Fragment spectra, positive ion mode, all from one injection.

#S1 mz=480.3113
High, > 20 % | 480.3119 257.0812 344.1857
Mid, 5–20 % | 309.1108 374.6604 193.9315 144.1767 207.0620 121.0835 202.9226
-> Not annotated. Observed at 14.6 min.

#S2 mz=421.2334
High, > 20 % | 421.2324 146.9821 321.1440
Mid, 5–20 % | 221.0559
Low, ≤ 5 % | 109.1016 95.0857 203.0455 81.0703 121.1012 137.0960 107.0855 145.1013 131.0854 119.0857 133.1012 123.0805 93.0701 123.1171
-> Tentative: Tri(butoxyethyl)phosphate (C18H39O7P, [M+Na]+), CCCCOCCOP(=O)(OCCOCCCC)OCCOCCCC, or a close isomer. Class: Organic acids and derivatives / Organic phosphoric acids and derivatives. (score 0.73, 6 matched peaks). Observed at 12.4 min.
Peak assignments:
  146.9821 C2H5NaO4P+
  203.0455 C6H13NaO4P+
  221.0559 C6H15NaO5P+
  321.1440 C12H27NaO6P+
  421.2324 C18H39NaO7P+ (precursor)

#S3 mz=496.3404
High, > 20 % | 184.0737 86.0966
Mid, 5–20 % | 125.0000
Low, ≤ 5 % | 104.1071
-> Ion formula C24H51NO7P+; adduct and structure open. Class: Glycerophospholipids. Observed at 12.5 min.
Peak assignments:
  86.0966 C5H12N+
  125.0000 C2H6O4P+
  184.0737 C5H15NO4P+

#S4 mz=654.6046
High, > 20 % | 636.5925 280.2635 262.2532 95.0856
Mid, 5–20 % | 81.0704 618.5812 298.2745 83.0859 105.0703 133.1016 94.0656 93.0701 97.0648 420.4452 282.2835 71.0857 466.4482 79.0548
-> Ion formula C40H80NO5+; adduct and structure open. Class: Sphingolipids. Observed at 14.7 min.
Peak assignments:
  71.0857 C5H11+
  79.0548 C6H7+
  81.0704 C6H9+
  83.0859 C6H11+
  93.0701 C7H9+
  94.0656 C6H8N+
  95.0856 C7H11+
  97.0648 C6H9O+
  105.0703 C8H9+
  133.1016 C10H13+
  262.2532 C18H32N+
  280.2635 C18H34NO+
  298.2745 C18H36NO2+
  618.5812 C40H76NO3+ (loss of 2 H2O)
  636.5925 C40H78NO4+ (loss of H2O)

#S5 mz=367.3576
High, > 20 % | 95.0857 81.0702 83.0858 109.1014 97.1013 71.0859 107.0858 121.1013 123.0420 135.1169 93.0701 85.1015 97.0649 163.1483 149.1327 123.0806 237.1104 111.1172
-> Ion formula C24H47O2+; adduct and structure open. Observed at 13.7 min.
Peak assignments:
  71.0859 C5H11+
  81.0702 C6H9+
  83.0858 C6H11+
  85.1015 C6H13+
  93.0701 C7H9+
  95.0857 C7H11+
  97.0649 C6H9O+
  97.1013 C7H13+
  107.0858 C8H11+
  109.1014 C8H13+
  111.1172 C8H15+
  121.1013 C9H13+
  123.0806 C8H11O+
  135.1169 C10H15+
  149.1327 C11H17+
  163.1483 C12H19+

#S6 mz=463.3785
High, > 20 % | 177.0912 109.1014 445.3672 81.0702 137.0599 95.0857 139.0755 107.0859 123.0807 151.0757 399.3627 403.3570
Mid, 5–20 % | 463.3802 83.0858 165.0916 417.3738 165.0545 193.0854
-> Ion formula C29H51O4+; adduct and structure open. Observed at 14.1 min.
Peak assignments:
  81.0702 C6H9+
  83.0858 C6H11+
  95.0857 C7H11+
  107.0859 C8H11+
  109.1014 C8H13+
  123.0807 C8H11O+
  137.0599 C8H9O2+
  139.0755 C8H11O2+
  151.0757 C9H11O2+
  165.0545 C9H9O3+
  165.0916 C10H13O2+
  177.0912 C11H13O2+
  193.0854 C11H13O3+
  399.3627 C28H47O+ (loss of CH2O2 + H2O)
  403.3570 C27H47O2+ (loss of C2H4O2)
  417.3738 C28H49O2+ (loss of CH2O2)
  445.3672 C29H49O3+ (loss of H2O)
  463.3802 C29H51O4+ (precursor)

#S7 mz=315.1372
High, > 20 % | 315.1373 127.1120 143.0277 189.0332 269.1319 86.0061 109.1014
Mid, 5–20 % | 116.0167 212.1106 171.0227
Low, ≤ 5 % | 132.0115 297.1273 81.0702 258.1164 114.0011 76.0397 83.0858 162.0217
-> Formula C14H22N2O4S ([M+H]+), rings plus double bonds: 5. No structure assigned. Observed at 12.5 min.
Peak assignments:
  81.0702 C6H9+
  86.0061 C3H4NS+
  109.1014 C8H13+
  116.0167 C4H6NOS+
  127.1120 C8H15O+
  132.0115 C4H6NO2S+
  143.0277 C5H7N2OS+
  189.0332 C6H9N2O3S+
  212.1106 C11H18NOS+
  269.1319 C13H21N2O2S+ (loss of CH2O2)
  297.1273 C14H21N2O3S+ (loss of H2O)
  315.1373 C14H23N2O4S+ (precursor)

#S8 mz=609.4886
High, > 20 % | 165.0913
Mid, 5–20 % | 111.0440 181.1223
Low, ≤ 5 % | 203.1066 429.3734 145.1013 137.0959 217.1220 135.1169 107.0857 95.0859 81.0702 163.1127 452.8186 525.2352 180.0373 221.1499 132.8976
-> Ion formula C40H65O4+; adduct and structure open. Observed at 15.2 min.
Peak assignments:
  111.0440 C6H7O2+
  145.1013 C11H13+
  165.0913 C10H13O2+
  181.1223 C11H17O2+
  203.1066 C13H15O2+
  429.3734 C29H49O2+

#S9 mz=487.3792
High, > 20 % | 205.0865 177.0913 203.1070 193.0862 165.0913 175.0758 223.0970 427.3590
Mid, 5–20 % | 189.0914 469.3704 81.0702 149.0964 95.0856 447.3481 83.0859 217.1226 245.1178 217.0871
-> Ion formula C31H51O4+; adduct and structure open. Class: Prenol lipids. Observed at 13.4 min.
Peak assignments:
  81.0702 C6H9+
  83.0859 C6H11+
  95.0856 C7H11+
  149.0964 C10H13O+
  165.0913 C10H13O2+
  175.0758 C11H11O2+
  177.0913 C11H13O2+
  189.0914 C12H13O2+
  193.0862 C11H13O3+
  203.1070 C13H15O2+
  205.0865 C12H13O3+
  217.0871 C13H13O3+
  217.1226 C14H17O2+
  223.0970 C12H15O4+
  245.1178 C15H17O3+
  427.3590 C29H47O2+ (loss of C2H4O2)
  447.3481 C28H47O4+ (loss of C3H4)
  469.3704 C31H49O3+ (loss of H2O)

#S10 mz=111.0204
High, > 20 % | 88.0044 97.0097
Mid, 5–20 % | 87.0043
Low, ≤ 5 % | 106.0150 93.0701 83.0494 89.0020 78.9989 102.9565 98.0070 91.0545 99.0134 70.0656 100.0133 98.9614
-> No annotation. Observed at 13.1 min.

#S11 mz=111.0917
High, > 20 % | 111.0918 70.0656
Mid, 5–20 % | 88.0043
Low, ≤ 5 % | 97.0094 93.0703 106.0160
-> Ion formula C6H11N2+; adduct and structure open. Observed at 15.4 min.
Peak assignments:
  70.0656 C4H8N+ (loss of C2H3N)
  111.0918 C6H11N2+ (precursor)

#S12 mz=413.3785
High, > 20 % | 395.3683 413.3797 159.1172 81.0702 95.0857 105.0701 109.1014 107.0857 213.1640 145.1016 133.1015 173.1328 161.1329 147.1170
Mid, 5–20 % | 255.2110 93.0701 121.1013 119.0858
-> Ion formula C29H49O+; adduct and structure open. Class: Steroids and steroid derivatives. Observed at 13.3 min.
Peak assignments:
  81.0702 C6H9+
  93.0701 C7H9+
  95.0857 C7H11+
  105.0701 C8H9+
  107.0857 C8H11+
  109.1014 C8H13+
  119.0858 C9H11+
  121.1013 C9H13+
  133.1015 C10H13+
  145.1016 C11H13+
  147.1170 C11H15+
  159.1172 C12H15+
  161.1329 C12H17+
  173.1328 C13H17+
  213.1640 C16H21+
  255.2110 C19H27+
  395.3683 C29H47+ (loss of H2O)
  413.3797 C29H49O+ (precursor)

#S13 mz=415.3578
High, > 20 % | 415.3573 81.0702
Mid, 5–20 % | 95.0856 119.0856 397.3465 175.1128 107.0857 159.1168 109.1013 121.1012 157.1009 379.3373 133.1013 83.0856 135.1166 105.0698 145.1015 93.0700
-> Likely formula C28H46O2 ([M+H]+, ion C28H47O2+). Class: Steroids and steroid derivatives. Observed at 14.0 min.
Peak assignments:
  81.0702 C6H9+
  83.0856 C6H11+
  93.0700 C7H9+
  95.0856 C7H11+
  105.0698 C8H9+
  107.0857 C8H11+
  109.1013 C8H13+
  119.0856 C9H11+
  121.1012 C9H13+
  133.1013 C10H13+
  135.1166 C10H15+
  145.1015 C11H13+
  157.1009 C12H13+
  159.1168 C12H15+
  175.1128 C12H15O+
  379.3373 C28H43+ (loss of 2 H2O)
  397.3465 C28H45O+ (loss of H2O)
  415.3573 C28H47O2+ (precursor)
Ranked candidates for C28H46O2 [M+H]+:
  0.12 7-Ketocampesterol, CC(C)C(C)CCC(C)C1CCC2C3C(=O)C=C4CC(O)CCC4(C)C3CCC12C
  0.10 CC(C)C(C)CCC(C)C1CCC2C3C(C=O)=C4CC(O)CCC4(C)C3CCC12C
  0.04 5a-Campestan-3,6-dion, CC(C)C(C)CCC(C)C1CCC2C3CC(=O)C4CC(=O)CCC4(C)C3CCC12C
  0.04 CCC(CCCC1CCC2C3C(=O)C=C4CC(O)CCC4(C)C3CCC12C)C(C)C
  0.03 CC(CCCC(C)(C)C)C1CCC2C3C(=O)C=C4CC(O)CCC4(C)C3CCC12C
  0.67 not listed

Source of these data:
Organism listed for the study: Solanum lycopersicum
MS platform: Q Exactive
Study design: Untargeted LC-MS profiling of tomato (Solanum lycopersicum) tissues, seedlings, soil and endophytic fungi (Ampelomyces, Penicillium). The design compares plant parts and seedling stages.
Extract: methanol-water (1:1)
Method: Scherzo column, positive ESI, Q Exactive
Title: Tomato Endophyte Positive Mode
Keywords: Tomato, Endophyte
